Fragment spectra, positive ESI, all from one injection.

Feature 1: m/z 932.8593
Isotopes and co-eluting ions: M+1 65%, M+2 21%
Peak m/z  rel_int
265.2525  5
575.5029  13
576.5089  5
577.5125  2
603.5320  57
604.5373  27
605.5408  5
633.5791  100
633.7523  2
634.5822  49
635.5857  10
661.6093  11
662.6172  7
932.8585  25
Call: Lipid: TG 56:2 (C59H110O6, [M+NH4]+). RT 605 s. Energy setting: 20.
Assigned peaks: 265.2525 = C18H33O+ | 575.5029 = C37H67O4+ | 603.5320 = C39H71O4+ | 633.5791 = C41H77O4+ | 661.6093 = C43H81O4+ | 932.8585 = C59H114NO6+ precursor

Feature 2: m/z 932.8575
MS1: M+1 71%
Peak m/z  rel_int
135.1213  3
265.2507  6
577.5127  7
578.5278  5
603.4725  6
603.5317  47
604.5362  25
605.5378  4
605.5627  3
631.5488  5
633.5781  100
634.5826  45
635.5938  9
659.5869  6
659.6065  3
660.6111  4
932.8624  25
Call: Level 3: TG 56:2 | C59H110O6 | [M+NH4]+. RT 601 s. Energy setting: 20.
Assigned peaks: 603.5317 = C39H71O4+ | 633.5781 = C41H77O4+ | 635.5938 = C41H79O4+ | 932.8624 = C59H114NO6+ precursor

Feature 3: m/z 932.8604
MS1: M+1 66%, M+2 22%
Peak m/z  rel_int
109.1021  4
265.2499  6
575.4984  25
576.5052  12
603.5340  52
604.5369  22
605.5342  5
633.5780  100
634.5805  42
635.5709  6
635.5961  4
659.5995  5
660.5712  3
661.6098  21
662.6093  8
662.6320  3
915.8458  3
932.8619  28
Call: Ion formula C59H114NO6+; adduct and structure open. Class: Glycerolipids. RT 606 s. Energy setting: 20.
Assigned peaks: 603.5340 = C39H71O4+ | 633.5780 = C41H77O4+ | 635.5961 = C41H79O4+ | 659.5995 = C43H79O4+ | 661.6098 = C43H81O4+ | 662.6093 = C42H80NO4+ | 932.8619 = C59H114NO6+ precursor

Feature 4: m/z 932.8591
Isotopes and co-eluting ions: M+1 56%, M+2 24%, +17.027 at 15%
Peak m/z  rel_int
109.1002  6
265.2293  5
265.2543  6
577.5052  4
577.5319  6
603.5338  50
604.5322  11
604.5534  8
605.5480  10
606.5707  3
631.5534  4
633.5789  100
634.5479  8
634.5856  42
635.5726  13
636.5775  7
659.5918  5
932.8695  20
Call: Lipid: TG 56:2 (C59H110O6, [M+NH4]+). Only the total of carbons and double bonds is known. RT 600 s. Energy setting: 20.
Assigned peaks: 109.1002 = C8H13+ | 265.2543 = C18H33O+ | 603.5338 = C39H71O4+ | 604.5322 = C38H70NO4+ | 604.5534 = C35H74NO6+ | 605.5480 = C39H73O4+ | 633.5789 = C41H77O4+ | 932.8695 = C59H114NO6+ precursor

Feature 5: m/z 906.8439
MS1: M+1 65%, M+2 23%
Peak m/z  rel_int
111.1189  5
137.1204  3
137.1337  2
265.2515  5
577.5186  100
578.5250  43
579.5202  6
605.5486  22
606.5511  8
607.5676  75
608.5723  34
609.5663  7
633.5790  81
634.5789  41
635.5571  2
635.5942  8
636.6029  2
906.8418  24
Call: Ion formula C57H112NO6+; adduct and structure open. Class: Glycerolipids. RT 601 s. Energy setting: 20.
Assigned peaks: 265.2515 = C18H33O+ | 577.5186 = C37H69O4+ | 605.5486 = C39H73O4+ | 607.5676 = C39H75O4+ | 633.5790 = C41H77O4+ | 634.5789 = C40H76NO4+ | 635.5942 = C41H79O4+ | 906.8418 = C57H112NO6+ precursor

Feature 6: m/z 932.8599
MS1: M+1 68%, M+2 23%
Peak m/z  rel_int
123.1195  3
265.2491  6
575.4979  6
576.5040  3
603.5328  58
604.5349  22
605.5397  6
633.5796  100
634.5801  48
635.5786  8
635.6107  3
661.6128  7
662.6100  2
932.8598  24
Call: Ion formula C59H114NO6+; adduct and structure open. Class: Glycerolipids. RT 603 s. Energy setting: 20.
Assigned peaks: 603.5328 = C39H71O4+ | 633.5796 = C41H77O4+ | 661.6128 = C43H81O4+ | 932.8598 = C59H114NO6+ precursor

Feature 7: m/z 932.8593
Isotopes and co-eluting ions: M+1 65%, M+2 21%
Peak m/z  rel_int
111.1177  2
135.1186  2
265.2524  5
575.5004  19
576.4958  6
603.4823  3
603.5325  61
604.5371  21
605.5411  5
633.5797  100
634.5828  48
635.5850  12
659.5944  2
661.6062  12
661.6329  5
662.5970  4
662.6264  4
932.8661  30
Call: Level 3: TG 56:2 | C59H110O6 | [M+NH4]+. RT 606 s. Energy setting: 20.
Assigned peaks: 265.2524 = C18H33O+ | 575.5004 = C37H67O4+ | 576.4958 = C36H66NO4+ | 603.5325 = C39H71O4+ | 633.5797 = C41H77O4+ | 932.8661 = C59H114NO6+ precursor

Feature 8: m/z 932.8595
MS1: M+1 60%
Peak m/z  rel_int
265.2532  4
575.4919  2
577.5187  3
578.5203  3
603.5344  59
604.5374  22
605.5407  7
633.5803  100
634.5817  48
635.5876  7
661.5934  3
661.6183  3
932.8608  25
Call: [M+NH4]+ of TG 56:2, C59H110O6 (rule-based lipid annotation). RT 602 s. Energy setting: 20.
Assigned peaks: 603.5344 = C39H71O4+ | 633.5803 = C41H77O4+ | 932.8608 = C59H114NO6+ precursor

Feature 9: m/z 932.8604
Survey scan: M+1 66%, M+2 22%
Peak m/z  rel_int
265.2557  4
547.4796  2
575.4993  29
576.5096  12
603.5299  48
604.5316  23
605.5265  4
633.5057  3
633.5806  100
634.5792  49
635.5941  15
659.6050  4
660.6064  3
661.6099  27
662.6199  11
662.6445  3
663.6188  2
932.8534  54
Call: The ion is best explained as C59H114NO6+. RT 607 s. Energy setting: 20.
Assigned peaks: 576.5096 = C37H68O4+• | 633.5806 = C41H77O4+ | 634.5792 = C40H76NO4+ | 635.5941 = C41H79O4+ | 661.6099 = C43H81O4+ | 932.8534 = C59H114NO6+ precursor

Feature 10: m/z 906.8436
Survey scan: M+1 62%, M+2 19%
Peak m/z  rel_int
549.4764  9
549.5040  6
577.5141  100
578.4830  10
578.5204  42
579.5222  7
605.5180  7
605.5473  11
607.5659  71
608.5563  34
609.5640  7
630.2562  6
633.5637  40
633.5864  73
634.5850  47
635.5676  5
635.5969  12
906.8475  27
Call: triacylglycerol; TG 54:1; C57H108O6; [M+NH4]+. RT 603 s. Energy setting: 20.
Assigned peaks: 605.5473 = C39H73O4+ | 607.5659 = C39H75O4+ | 635.5969 = C41H79O4+ | 906.8475 = C57H112NO6+ precursor

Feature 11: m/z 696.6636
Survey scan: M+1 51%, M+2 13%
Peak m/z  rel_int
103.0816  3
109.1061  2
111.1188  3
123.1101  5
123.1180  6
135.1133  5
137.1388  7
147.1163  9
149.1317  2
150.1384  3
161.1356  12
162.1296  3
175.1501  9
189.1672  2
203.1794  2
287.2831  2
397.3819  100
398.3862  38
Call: SE 29:1/18:1, CCCCCCCCC=CCCCCCCCC(=O)OC1CCC2(C)C(=CCC3C2CCC2(C)C(C(C)CCC(CC)C(C)C)CCC32)C1 or a close isomer (C47H82O2, [M+NH4]+). Class: Steroids and steroid derivatives. RT 605 s. Energy setting: 20.
Assigned peaks: 147.1163 = C11H15+ | 397.3819 = C29H49+
Possible structures for C47H82O2 [M+NH4]+ (probability): SE 29:1/18:1, CCCCCCCCC=CCCCCCCCC(=O)OC1CCC2(C)C(=CCC3C2CCC2(C)C(C(C)CCC(CC)C(C)C)CCC32)C1, p=38% | CCCCCC=CCC=CCCCCCCCC(=O)OC1CCCC2CCC3C4CCC(C(C)CCC(CC)C(C)C)C4(C)CCC3C21C, p=10% | CCCCCCCCC=CCCCCCCCC(=O)OCC1CCC2(C)C3CCC4(C)C(CCC4C(C)CCC(CC)C(C)C)C3=CCC12 (in silico), p=3% | something else, p=49%

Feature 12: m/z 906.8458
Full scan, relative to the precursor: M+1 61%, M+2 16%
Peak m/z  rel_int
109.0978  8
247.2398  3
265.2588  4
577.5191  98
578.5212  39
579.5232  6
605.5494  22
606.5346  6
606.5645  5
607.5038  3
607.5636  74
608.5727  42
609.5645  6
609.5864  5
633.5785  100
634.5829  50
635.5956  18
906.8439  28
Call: [M+NH4]+ of TG 54:1, C57H108O6 (rule-based lipid annotation). RT 600 s. Energy setting: 20.
Assigned peaks: 577.5191 = C37H69O4+ | 605.5494 = C39H73O4+ | 607.5636 = C39H75O4+ | 633.5785 = C41H77O4+ | 635.5956 = C41H79O4+ | 906.8439 = C57H112NO6+ precursor

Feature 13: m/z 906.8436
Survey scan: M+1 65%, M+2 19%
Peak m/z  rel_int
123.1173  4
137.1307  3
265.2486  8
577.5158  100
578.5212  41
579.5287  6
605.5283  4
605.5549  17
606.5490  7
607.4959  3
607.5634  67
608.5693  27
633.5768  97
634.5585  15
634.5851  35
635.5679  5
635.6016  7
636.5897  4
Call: Level 3: TG 54:1 | C57H108O6 | [M+NH4]+. RT 601 s. Energy setting: 20.
Assigned peaks: 577.5158 = C37H69O4+ | 606.5490 = C38H72NO4+ | 607.5634 = C39H75O4+ | 635.6016 = C41H79O4+

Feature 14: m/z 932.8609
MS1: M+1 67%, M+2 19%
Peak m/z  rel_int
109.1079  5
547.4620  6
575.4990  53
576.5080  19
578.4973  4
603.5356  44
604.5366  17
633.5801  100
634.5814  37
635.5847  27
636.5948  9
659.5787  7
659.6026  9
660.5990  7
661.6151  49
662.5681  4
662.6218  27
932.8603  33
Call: Ion formula C59H114NO6+; adduct and structure open. Class: Glycerolipids. RT 608 s. Energy setting: 20.
Assigned peaks: 576.5080 = C37H68O4+• | 603.5356 = C39H71O4+ | 633.5801 = C41H77O4+ | 636.5948 = C40H78NO4+ | 661.6151 = C43H81O4+ | 662.5681 = C41H76NO5+ | 932.8603 = C59H114NO6+ precursor

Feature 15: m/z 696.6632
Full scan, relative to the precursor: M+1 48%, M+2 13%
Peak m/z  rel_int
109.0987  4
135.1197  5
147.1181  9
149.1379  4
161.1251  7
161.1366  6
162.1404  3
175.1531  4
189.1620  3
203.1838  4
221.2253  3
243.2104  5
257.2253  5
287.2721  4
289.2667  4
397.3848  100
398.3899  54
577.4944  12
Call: SE 29:1/18:1, CCCCCCCCC=CCCCCCCCC(=O)OC1CCC2(C)C(=CCC3C2CCC2(C)C(C(C)CCC(CC)C(C)C)CCC32)C1 or a close isomer (C47H82O2, [M+NH4]+). Class: Steroids and steroid derivatives. RT 609 s. Energy setting: 20.
Assigned peaks: 243.2104 = C18H27+ | 257.2253 = C19H29+ | 287.2721 = C21H35+ | 397.3848 = C29H49+ | 398.3899 = C29H50+•
Possible structures for C47H82O2 [M+NH4]+ (probability): SE 29:1/18:1, CCCCCCCCC=CCCCCCCCC(=O)OC1CCC2(C)C(=CCC3C2CCC2(C)C(C(C)CCC(CC)C(C)C)CCC32)C1, p=38% | CCCCCC=CCC=CCCCCCCCC(=O)OC1CCCC2CCC3C4CCC(C(C)CCC(CC)C(C)C)C4(C)CCC3C21C, p=10% | CCCCCCCCC=CCCCCCCCC(=O)OCC1CCC2(C)C3CCC4(C)C(CCC4C(C)CCC(CC)C(C)C)C3=CCC12 (in silico), p=3% | something else, p=49%

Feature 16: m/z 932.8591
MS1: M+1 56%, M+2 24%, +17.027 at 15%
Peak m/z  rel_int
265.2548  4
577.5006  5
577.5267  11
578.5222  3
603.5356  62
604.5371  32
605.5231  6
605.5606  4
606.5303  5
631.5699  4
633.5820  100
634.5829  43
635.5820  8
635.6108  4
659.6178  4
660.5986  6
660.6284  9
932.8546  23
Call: Level 3: TG 56:2 | C59H110O6 | [M+NH4]+. RT 600 s. Energy setting: 20.
Assigned peaks: 603.5356 = C39H71O4+ | 631.5699 = C41H75O4+ | 633.5820 = C41H77O4+ | 659.6178 = C40H83O6+ | 660.6284 = C43H82NO3+ | 932.8546 = C59H114NO6+ precursor

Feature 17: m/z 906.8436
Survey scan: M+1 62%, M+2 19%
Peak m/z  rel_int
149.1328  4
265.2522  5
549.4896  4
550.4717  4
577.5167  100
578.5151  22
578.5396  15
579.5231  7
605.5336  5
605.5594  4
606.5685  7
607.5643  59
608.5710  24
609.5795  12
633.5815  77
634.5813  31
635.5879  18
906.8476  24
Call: Ion formula C57H112NO6+; adduct and structure open. Class: Glycerolipids. RT 604 s. Energy setting: 20.
Assigned peaks: 149.1328 = C11H17+ | 265.2522 = C18H33O+ | 549.4896 = C35H65O4+ | 577.5167 = C37H69O4+ | 578.5151 = C36H68NO4+ | 607.5643 = C39H75O4+ | 609.5795 = C39H77O4+ | 633.5815 = C41H77O4+ | 906.8476 = C57H112NO6+ precursor

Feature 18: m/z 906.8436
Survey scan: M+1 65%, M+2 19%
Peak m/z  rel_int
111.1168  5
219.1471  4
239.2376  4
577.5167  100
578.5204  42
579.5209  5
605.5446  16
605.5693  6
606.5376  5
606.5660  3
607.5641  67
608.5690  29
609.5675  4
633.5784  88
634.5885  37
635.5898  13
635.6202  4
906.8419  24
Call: [M+NH4]+ of TG 54:1, C57H108O6 (rule-based lipid annotation). Sum composition; the individual chains are not resolved. RT 602 s. Energy setting: 20.
Assigned peaks: 111.1168 = C8H15+ | 239.2376 = C16H31O+ | 577.5167 = C37H69O4+ | 607.5641 = C39H75O4+ | 633.5784 = C41H77O4+ | 906.8419 = C57H112NO6+ precursor

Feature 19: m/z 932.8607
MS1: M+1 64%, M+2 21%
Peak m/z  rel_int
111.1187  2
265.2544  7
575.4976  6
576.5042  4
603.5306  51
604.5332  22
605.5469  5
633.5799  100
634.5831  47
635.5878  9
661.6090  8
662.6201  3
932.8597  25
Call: Ion formula C59H114NO6+; adduct and structure open. Class: Glycerolipids. RT 604 s. Energy setting: 20.
Assigned peaks: 265.2544 = C18H33O+ | 605.5469 = C39H73O4+ | 633.5799 = C41H77O4+ | 661.6090 = C43H81O4+ | 932.8597 = C59H114NO6+ precursor

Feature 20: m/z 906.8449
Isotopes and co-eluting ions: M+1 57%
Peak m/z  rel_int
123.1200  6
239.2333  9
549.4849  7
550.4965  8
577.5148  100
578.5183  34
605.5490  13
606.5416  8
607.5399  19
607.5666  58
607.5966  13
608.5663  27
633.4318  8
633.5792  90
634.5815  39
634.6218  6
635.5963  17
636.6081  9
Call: Lipid: TG 54:1 (C57H108O6, [M+NH4]+). RT 604 s. Energy setting: 20.
Assigned peaks: 549.4849 = C35H65O4+ | 605.5490 = C39H73O4+ | 606.5416 = C38H72NO4+ | 607.5666 = C39H75O4+ | 633.5792 = C41H77O4+ | 635.5963 = C41H79O4+

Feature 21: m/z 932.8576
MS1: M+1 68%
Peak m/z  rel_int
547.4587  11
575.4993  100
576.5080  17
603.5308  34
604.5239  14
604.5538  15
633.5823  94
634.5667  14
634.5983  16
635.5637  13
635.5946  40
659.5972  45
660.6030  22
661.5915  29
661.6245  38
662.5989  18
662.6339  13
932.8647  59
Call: triacylglycerol; TG 56:2; C59H110O6; [M+NH4]+. RT 609 s. Energy setting: 20.
Assigned peaks: 547.4587 = C34H61NO4+• | 576.5080 = C37H68O4+• | 603.5308 = C39H71O4+ | 604.5538 = C35H74NO6+ | 633.5823 = C41H77O4+ | 635.5637 = C40H75O5+ | 635.5946 = C41H79O4+ | 659.5972 = C43H79O4+ | 660.6030 = C43H80O4+• | 932.8647 = C59H114NO6+ precursor

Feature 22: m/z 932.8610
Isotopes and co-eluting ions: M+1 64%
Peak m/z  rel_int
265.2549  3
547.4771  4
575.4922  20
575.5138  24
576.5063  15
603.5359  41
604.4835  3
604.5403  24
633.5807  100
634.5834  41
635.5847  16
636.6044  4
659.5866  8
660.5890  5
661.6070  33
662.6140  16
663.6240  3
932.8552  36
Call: Ion formula C59H114NO6+; adduct and structure open. Class: Glycerolipids. RT 608 s. Energy setting: 20.
Assigned peaks: 575.4922 = C36H65NO4+• | 603.5359 = C39H71O4+ | 604.5403 = C39H72O4+• | 633.5807 = C41H77O4+ | 660.5890 = C42H78NO4+ | 932.8552 = C59H114NO6+ precursor

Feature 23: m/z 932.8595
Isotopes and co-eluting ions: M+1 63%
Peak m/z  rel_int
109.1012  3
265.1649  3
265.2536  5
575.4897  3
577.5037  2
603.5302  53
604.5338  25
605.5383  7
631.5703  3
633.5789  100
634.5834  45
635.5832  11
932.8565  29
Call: Ion formula C59H114NO6+; adduct and structure open. Class: Glycerolipids. RT 602 s. Energy setting: 20.
Assigned peaks: 265.2536 = C18H33O+ | 633.5789 = C41H77O4+ | 932.8565 = C59H114NO6+ precursor

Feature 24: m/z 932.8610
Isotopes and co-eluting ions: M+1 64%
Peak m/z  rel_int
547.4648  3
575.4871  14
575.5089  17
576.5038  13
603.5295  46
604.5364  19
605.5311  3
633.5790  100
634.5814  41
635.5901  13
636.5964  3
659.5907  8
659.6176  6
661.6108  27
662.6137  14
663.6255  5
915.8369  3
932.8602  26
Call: Level 3: TG 56:2 | C59H110O6 | [M+NH4]+. RT 607 s. Energy setting: 20.
Assigned peaks: 575.4871 = C36H65NO4+• | 633.5790 = C41H77O4+ | 659.6176 = C40H83O6+ | 661.6108 = C43H81O4+ | 663.6255 = C43H83O4+ | 932.8602 = C59H114NO6+ precursor

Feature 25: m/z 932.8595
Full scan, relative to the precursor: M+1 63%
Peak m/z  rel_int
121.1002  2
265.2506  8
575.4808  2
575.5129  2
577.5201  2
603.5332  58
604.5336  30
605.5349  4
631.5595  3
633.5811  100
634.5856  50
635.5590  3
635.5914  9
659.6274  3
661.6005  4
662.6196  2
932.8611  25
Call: Ion formula C59H114NO6+; adduct and structure open. Class: Glycerolipids. RT 603 s. Energy setting: 20.
Assigned peaks: 603.5332 = C39H71O4+ | 604.5336 = C38H70NO4+ | 633.5811 = C41H77O4+ | 932.8611 = C59H114NO6+ precursor

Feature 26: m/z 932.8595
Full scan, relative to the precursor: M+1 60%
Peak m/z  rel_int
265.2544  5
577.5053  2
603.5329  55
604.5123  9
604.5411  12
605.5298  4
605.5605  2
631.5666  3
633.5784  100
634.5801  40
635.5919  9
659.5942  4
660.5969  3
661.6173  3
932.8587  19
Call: Ion formula C59H114NO6+; adduct and structure open. Class: Glycerolipids. RT 602 s. Energy setting: 20.
Assigned peaks: 265.2544 = C18H33O+ | 603.5329 = C39H71O4+ | 604.5411 = C39H72O4+• | 633.5784 = C41H77O4+ | 932.8587 = C59H114NO6+ precursor

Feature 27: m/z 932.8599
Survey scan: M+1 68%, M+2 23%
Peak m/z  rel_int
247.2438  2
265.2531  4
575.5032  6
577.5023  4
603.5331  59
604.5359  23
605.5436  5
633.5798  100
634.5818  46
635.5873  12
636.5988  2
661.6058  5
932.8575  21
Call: Level 3: TG 56:2 | C59H110O6 | [M+NH4]+. Sum composition; the individual chains are not resolved. RT 603 s. Energy setting: 20.
Assigned peaks: 265.2531 = C18H33O+ | 575.5032 = C37H67O4+ | 603.5331 = C39H71O4+ | 633.5798 = C41H77O4+ | 932.8575 = C59H114NO6+ precursor

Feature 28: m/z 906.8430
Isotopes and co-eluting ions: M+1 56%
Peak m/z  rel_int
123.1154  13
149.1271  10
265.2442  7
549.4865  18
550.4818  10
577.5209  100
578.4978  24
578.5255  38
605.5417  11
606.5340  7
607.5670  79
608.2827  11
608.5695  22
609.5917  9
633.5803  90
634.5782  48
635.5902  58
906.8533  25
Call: Ion formula C57H112NO6+; adduct and structure open. Class: Glycerolipids. RT 605 s. Energy setting: 20.
Assigned peaks: 549.4865 = C35H65O4+ | 550.4818 = C34H64NO4+ | 577.5209 = C37H69O4+ | 605.5417 = C38H71NO4+• | 607.5670 = C39H75O4+ | 633.5803 = C41H77O4+ | 634.5782 = C40H76NO4+ | 906.8533 = C57H112NO6+ precursor

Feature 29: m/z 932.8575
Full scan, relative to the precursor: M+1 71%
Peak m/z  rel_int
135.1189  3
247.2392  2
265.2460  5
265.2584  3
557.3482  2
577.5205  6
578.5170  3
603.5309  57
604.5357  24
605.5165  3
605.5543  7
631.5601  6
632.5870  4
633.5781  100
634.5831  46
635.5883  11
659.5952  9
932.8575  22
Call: Level 3: TG 56:2 | C59H110O6 | [M+NH4]+. RT 601 s. Energy setting: 20.
Assigned peaks: 577.5205 = C37H69O4+ | 603.5309 = C39H71O4+ | 605.5543 = C39H73O4+ | 633.5781 = C41H77O4+ | 659.5952 = C43H79O4+ | 932.8575 = C59H114NO6+ precursor

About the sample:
Listed for the study as a whole: Oryza sativa, blank sample, Lactuca sativa var. capitata, Allium cepa
Mass spectrometer: Waters Xevo G2 Q-Tof
This injection: organism: Persea americana; tissue: fruit storage parenchyma(fruit flesh)
Project: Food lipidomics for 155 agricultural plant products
